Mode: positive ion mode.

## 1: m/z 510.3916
86.0959 [11%] [C5H12N+]; 104.1066 [87%] [C5H14NO+]; 105.1099 [4%]; 124.9991 [28%] [C2H6O4P+]; 166.0617 [6%] [C5H13NO3P+]; 178.0865 [3%]; 184.0726 [52%] [C5H15NO4P+]; 191.1793 [4%]; 438.2990 [7%] [C21H45NO6P+]; 440.3153 [78%]; 441.3176 [6%]; 469.2903 [5%]; 508.3743 [12%]; 510.3905 [100%] [precursor]
-> Likely formula C26H56NO6P ([M+H]+, ion C26H57NO6P+). Likely class: Glycerophospholipids. Observed at 11.4 min.

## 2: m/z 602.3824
86.0960 [7%] [C5H12N+]; 104.1063 [52%] [C5H14NO+]; 124.9987 [9%] [C2H6O4P+]; 184.0723 [100%] [C5H15NO4P+]; 185.0755 [7%]; 482.3244 [7%]; 512.3360 [5%]; 600.3853 [3%]; 602.3802 [78%] [precursor]
-> Likely formula C31H56NO8P ([M+H]+, ion C31H57NO8P+). Likely class: Glycerophospholipids. Observed at 11.4 min.

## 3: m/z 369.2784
81.0697 [10%] [C6H9+]; 95.0851 [18%] [C7H11+]; 109.1006 [14%] [C8H13+]; 119.0849 [11%] [C9H11+]; 121.1004 [13%] [C9H13+]; 137.1320 [12%] [C10H17+]; 147.0800 [10%] [C10H11O+]; 149.0955 [14%] [C10H13O+]; 163.0750 [19%] [C10H11O2+]; 191.1791 [23%]; 213.1267 [11%] [C15H17O+]; 351.2677 [39%] [C25H35O+]; 352.2713 [11%]; 369.2782 [100%] [precursor]
-> Ion formula C25H37O2+; adduct and structure open. Observed at 11.5 min.

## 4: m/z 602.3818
86.0961 [10%] [C5H12N+]; 104.1068 [39%] [C5H14NO+]; 105.1101 [3%]; 124.9994 [9%] [C2H6O4P+]; 166.0620 [4%]; 184.0728 [100%] [C5H15NO4P+]; 185.0754 [6%]; 482.3266 [7%] [C30H44NO4+]; 512.3375 [4%]; 602.3813 [75%] [precursor]
-> Likely formula C31H56NO8P ([M+H]+, ion C31H57NO8P+). Observed at 11.5 min.

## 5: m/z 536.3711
86.0961 [10%] [C5H12N+]; 104.1066 [47%] [C5H14NO+]; 105.1098 [3%]; 124.9993 [12%] [C2H6O4P+]; 166.0611 [3%]; 184.0730 [100%] [C5H15NO4P+]; 185.0754 [6%]; 420.2903 [3%]; 423.2729 [4%]; 441.2831 [10%]; 442.2869 [3%]; 484.2907 [3%]; 534.3695 [5%]; 536.3715 [81%]
-> Fragments are those of a lysophosphatidylcholine. Mass fits LPC 19:1, C27H54NO7P, as [M+H]+. Observed at 11.5 min.

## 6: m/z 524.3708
86.0964 [9%] [C5H12N+]; 104.1067 [24%] [C5H14NO+]; 124.9994 [9%] [C2H6O4P+]; 184.0732 [100%] [C5H15NO4P+]; 185.0759 [6%]; 450.2976 [6%] [C22H45NO6P+]; 494.2885 [11%]; 501.8321 [3%]; 504.3593 [7%]; 521.3040 [7%]; 521.8037 [3%]; 522.3532 [6%]; 524.3716 [51%] [precursor]
-> Lipid: LPC 18:0 (C26H54NO7P, [M+H]+). Observed at 11.5 min.

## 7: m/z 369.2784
81.0697 [11%] [C6H9+]; 95.0854 [18%] [C7H11+]; 107.0853 [12%] [C8H11+]; 109.1009 [14%] [C8H13+]; 121.1009 [11%] [C9H13+]; 137.1324 [13%] [C10H17+]; 149.0957 [14%] [C10H13O+]; 163.0754 [19%] [C10H11O2+]; 163.1479 [11%] [C12H19+]; 191.1789 [23%]; 213.1270 [15%] [C15H17O+]; 351.2680 [44%] [C25H35O+]; 352.2710 [10%]; 369.2789 [100%] [precursor]
-> Ion formula C25H37O2+; adduct and structure open. Observed at 11.5 min.

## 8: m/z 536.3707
86.0965 [11%] [C5H12N+]; 104.1068 [50%] [C5H14NO+]; 105.1095 [3%]; 124.9994 [11%] [C2H6O4P+]; 166.0632 [3%]; 184.0729 [100%] [C5H15NO4P+]; 185.0761 [5%]; 258.1112 [2%]; 423.2722 [2%]; 441.2832 [5%]; 518.3625 [2%]; 534.3685 [3%]; 536.3713 [96%]
-> Lipid: LPC 19:1 (C27H54NO7P, [M+H]+). Double-bond position and branching are not determined. Observed at 11.5 min.

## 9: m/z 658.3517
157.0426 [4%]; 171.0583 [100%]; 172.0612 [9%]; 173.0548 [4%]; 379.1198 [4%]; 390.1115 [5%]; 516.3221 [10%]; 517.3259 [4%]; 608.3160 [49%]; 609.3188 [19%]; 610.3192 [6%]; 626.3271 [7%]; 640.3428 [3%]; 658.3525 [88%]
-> No confident match or formula. Observed at 11.5 min.

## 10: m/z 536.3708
86.0963 [10%] [C5H12N+]; 104.1066 [52%] [C5H14NO+]; 105.1102 [2%]; 124.9995 [13%] [C2H6O4P+]; 166.0627 [4%]; 184.0728 [100%] [C5H15NO4P+]; 185.0762 [6%]; 258.1110 [2%]; 353.3050 [2%]; 441.2821 [2%]; 518.3615 [2%]; 534.3671 [3%]; 536.3708 [94%]
-> [M+H]+ of LPC 19:1, C27H54NO7P (rule-based lipid annotation). Observed at 11.5 min.

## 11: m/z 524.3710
86.0964 [7%] [C5H12N+]; 104.1069 [14%] [C5H14NO+]; 124.9993 [8%] [C2H6O4P+]; 166.0618 [2%]; 184.0728 [100%] [C5H15NO4P+]; 185.0755 [5%]; 504.3582 [2%]; 521.3019 [4%]; 521.3358 [2%]; 522.3500 [4%]; 524.3708 [45%] [precursor]
-> lysophosphatidylcholine; LPC 18:0; C26H54NO7P; [M+H]+. Observed at 11.5 min.

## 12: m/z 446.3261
95.0850 [13%] [C7H11+]; 109.1010 [11%] [C8H13+]; 121.1001 [8%] [C9H13+]; 123.1165 [8%] [C9H15+]; 190.0857 [18%] [C11H12NO2+]; 191.1784 [8%]; 367.2629 [19%] [C25H35O2+]; 378.2789 [11%] [C26H36NO+]; 382.2735 [100%] [C25H36NO2+]; 383.2771 [27%]; 396.2897 [24%] [C26H38NO2+]; 428.3180 [9%]; 444.3099 [17%]; 446.3259 [91%] [precursor]
-> Ion formula C27H44NO4+; adduct and structure open. Observed at 11.5 min.

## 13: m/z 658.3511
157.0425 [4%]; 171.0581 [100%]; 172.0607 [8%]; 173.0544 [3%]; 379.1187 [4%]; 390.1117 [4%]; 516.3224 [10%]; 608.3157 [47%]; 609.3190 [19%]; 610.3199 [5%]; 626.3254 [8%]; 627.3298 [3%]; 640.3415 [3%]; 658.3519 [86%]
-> Unassigned. Observed at 11.6 min.

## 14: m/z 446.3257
95.0851 [15%] [C7H11+]; 109.1007 [10%] [C8H13+]; 190.0858 [19%] [C11H12NO2+]; 246.1485 [8%] [C15H20NO2+]; 258.1490 [8%] [C16H20NO2+]; 367.2633 [12%] [C25H35O2+]; 378.2794 [11%] [C26H36NO+]; 382.2737 [93%] [C25H36NO2+]; 383.2764 [25%]; 396.2890 [26%] [C26H38NO2+]; 397.2921 [9%]; 428.3159 [10%] [C27H42NO3+]; 444.3094 [14%]; 446.3261 [100%] [precursor]
-> Ion formula C27H44NO4+; adduct and structure open. Observed at 11.6 min.

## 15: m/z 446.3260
95.0855 [13%] [C7H11+]; 109.1011 [11%] [C8H13+]; 123.1168 [8%] [C9H15+]; 190.0859 [18%] [C11H12NO2+]; 246.1485 [8%] [C15H20NO2+]; 258.1497 [8%] [C16H20NO2+]; 367.2639 [16%] [C25H35O2+]; 378.2792 [21%] [C26H36NO+]; 382.2741 [79%] [C25H36NO2+]; 383.2776 [20%]; 396.2897 [29%] [C26H38NO2+]; 428.3156 [9%] [C27H42NO3+]; 444.3115 [14%]; 446.3260 [100%] [precursor]
-> Ion formula C27H44NO4+; adduct and structure open. Likely class: Steroids and steroid derivatives. Observed at 11.6 min.

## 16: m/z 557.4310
178.0857 [5%] [C10H12NO2+]; 180.1016 [7%] [C10H14NO2+]; 191.1806 [7%]; 422.3066 [9%]; 440.3161 [100%] [C28H42NO3+]; 441.3197 [30%]; 470.3268 [79%] [C29H44NO4+]; 471.3307 [22%]; 472.3335 [4%]; 482.3262 [14%]; 483.3305 [5%]; 513.3333 [5%]; 555.3481 [5%]; 555.3917 [5%]
-> Ion formula C34H57N2O4+; adduct and structure open. Observed at 11.6 min.

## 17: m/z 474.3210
95.0849 [14%] [C7H11+]; 109.1011 [12%] [C8H13+]; 191.1792 [17%]; 364.2643 [12%] [C25H34NO+]; 382.2741 [100%] [C25H36NO2+]; 383.2780 [25%]; 422.2702 [9%] [C27H36NO3+]; 424.2845 [14%] [C27H38NO3+]; 440.2791 [29%] [C27H38NO4+]; 441.2821 [10%]; 442.2925 [8%] [C27H40NO4+]; 471.3281 [20%]; 472.3057 [71%]; 474.3212 [29%] [precursor]
-> Likely formula C28H43NO5 ([M+H]+, ion C28H44NO5+). Observed at 11.6 min.

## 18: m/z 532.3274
95.0854 [9%] [C7H11+]; 104.1067 [19%] [C5H14NO+]; 109.1013 [7%] [C8H13+]; 137.1326 [7%] [C10H17+]; 184.0734 [28%] [C9H12O4+•]; 191.1791 [9%]; 337.2529 [8%] [C24H33O+]; 394.2751 [16%] [C26H36NO2+]; 422.2700 [10%] [C27H36NO3+]; 440.2799 [100%] [C27H38NO4+]; 441.2833 [28%]; 456.3121 [10%] [C28H42NO4+]; 468.3102 [9%] [C29H42NO4+]; 472.3051 [7%] [C28H42NO5+]
-> Likely formula C30H45NO7 ([M+H]+, ion C30H46NO7+). Observed at 11.7 min.

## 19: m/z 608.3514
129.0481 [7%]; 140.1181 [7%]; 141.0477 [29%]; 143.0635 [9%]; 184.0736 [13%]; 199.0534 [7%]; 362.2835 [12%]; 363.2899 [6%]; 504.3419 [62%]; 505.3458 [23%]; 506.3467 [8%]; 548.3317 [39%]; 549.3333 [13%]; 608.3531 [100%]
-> Unassigned. Observed at 11.7 min.

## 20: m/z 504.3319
191.1789 [15%]; 337.2524 [12%] [C24H33O+]; 365.2479 [17%]; 394.2737 [23%] [C26H36NO2+]; 422.2685 [16%] [C27H36NO3+]; 426.3003 [19%] [C27H40NO3+]; 440.2800 [43%] [C27H38NO4+]; 441.2836 [11%]; 454.2954 [60%] [C28H40NO4+]; 455.2996 [14%]; 472.3069 [10%] [C28H42NO5+]; 486.3216 [100%] [C29H44NO5+]; 487.3250 [29%]; 504.3325 [71%] [precursor]
-> Ion formula C29H46NO6+; adduct and structure open. Observed at 11.7 min.

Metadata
Species: Hyrtios (sponge)
Run details: method: C18 reversed phase, positive ESI, Bruker ImpactII Qq-TOF; setting: Solomon Islands; material: frozen sponge tissue; extract: dichloromethane-methanol (1:1)
Study: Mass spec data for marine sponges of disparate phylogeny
